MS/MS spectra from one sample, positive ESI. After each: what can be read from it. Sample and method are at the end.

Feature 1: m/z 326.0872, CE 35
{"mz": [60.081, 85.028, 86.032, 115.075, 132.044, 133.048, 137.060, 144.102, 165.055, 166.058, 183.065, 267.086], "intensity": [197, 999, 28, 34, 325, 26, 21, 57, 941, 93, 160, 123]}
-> C14H16NO8+; most likely C14H15NO8 as [M+H]+. No structure assigned. Class: Organooxygen compounds. Estimated probability 0.96. It comes off at 4.6 min.
Fragment ions: 60.081 = C3H10N+; 85.028 = C4H5O2+; 132.044 = C8H6NO+; 165.055 = C9H9O3+; 183.065 = C9H11O4+; 267.086 = C13H15O6+ (loss of CHNO2)

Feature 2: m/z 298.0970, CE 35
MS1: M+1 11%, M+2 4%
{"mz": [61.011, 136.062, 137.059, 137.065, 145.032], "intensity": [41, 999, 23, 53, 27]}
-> Level 2: 5'-methylthioadenosine | C11H15N5O3S | [M+H]+ | CSCC1OC(n2cnc3c(N)ncnc32)C(O)C1O. Belongs to 5-deoxyribonucleosides. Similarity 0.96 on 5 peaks. It comes off at 4.5 min.
Fragment ions: 61.011 = C2H5S+; 136.062 = C5H6N5+ protonated adenine; 145.032 = C6H9O2S+

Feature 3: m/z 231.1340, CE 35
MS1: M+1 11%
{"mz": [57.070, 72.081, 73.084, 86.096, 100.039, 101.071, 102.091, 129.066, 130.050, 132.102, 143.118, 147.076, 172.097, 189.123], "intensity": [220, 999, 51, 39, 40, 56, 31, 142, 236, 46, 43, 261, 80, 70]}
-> C10H19N2O4+; most likely C10H18N2O4 as [M+H]+. No structure assigned. Class: Carboxylic acids and derivatives. Estimated probability 0.99. It comes off at 4.6 min.
Fragment ions: 57.070 = C4H9+; 72.081 = C4H10N+; 101.071 = C4H9N2O+; 129.066 = C5H9N2O2+; 130.050 = C5H8NO3+; 132.102 = C6H14NO2+ (loss of C4H5NO2); 143.118 = C7H15N2O+ (loss of C3H4O3); 147.076 = C5H11N2O3+ (loss of C5H8O); 172.097 = C8H14NO3+ (loss of C2H5NO); 189.123 = C8H17N2O3+ (loss of C2H2O)

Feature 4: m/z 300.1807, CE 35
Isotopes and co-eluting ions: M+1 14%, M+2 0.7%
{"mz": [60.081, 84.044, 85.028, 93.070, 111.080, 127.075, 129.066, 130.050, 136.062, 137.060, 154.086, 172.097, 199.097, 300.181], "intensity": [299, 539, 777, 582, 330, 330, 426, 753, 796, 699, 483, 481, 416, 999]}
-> Lipid: CAR 8:2;O (C15H25NO5, [M+H]+). It comes off at 4.5 min.
Fragment ions: 60.081 = C3H10N+; 84.044 = C4H6NO+; 85.028 = C4H5O2+; 93.070 = C7H9+; 111.080 = C7H11O+; 127.075 = C7H11O2+; 130.050 = C5H8NO3+; 137.060 = C8H9O2+; 154.086 = C8H12NO2+; 172.097 = C8H14NO3+; 199.097 = C10H15O4+; 300.181 = C15H26NO5+ (precursor)

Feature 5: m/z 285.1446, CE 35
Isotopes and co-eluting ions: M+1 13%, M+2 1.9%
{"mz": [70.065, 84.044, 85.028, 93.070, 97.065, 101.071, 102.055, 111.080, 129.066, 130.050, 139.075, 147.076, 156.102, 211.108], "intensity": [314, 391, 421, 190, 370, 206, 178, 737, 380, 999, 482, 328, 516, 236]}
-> Composition C13H21N2O5+; not identified further. Class: Carboxylic acids and derivatives. Estimated probability 0.99. It comes off at 4.5 min.
Fragment ions: 70.065 = C4H8N+; 84.044 = C4H6NO+; 85.028 = C4H5O2+; 93.070 = C7H9+; 97.065 = C6H9O+; 101.071 = C4H9N2O+; 102.055 = C4H8NO2+; 111.080 = C7H11O+; 129.066 = C5H9N2O2+; 130.050 = C5H8NO3+; 139.075 = C8H11O2+; 147.076 = C5H11N2O3+; 156.102 = C8H14NO2+; 211.108 = C10H15N2O3+ (loss of C3H6O2)

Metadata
Mass spectrometer: Thermo Orbitrap Exploris 480
Sample: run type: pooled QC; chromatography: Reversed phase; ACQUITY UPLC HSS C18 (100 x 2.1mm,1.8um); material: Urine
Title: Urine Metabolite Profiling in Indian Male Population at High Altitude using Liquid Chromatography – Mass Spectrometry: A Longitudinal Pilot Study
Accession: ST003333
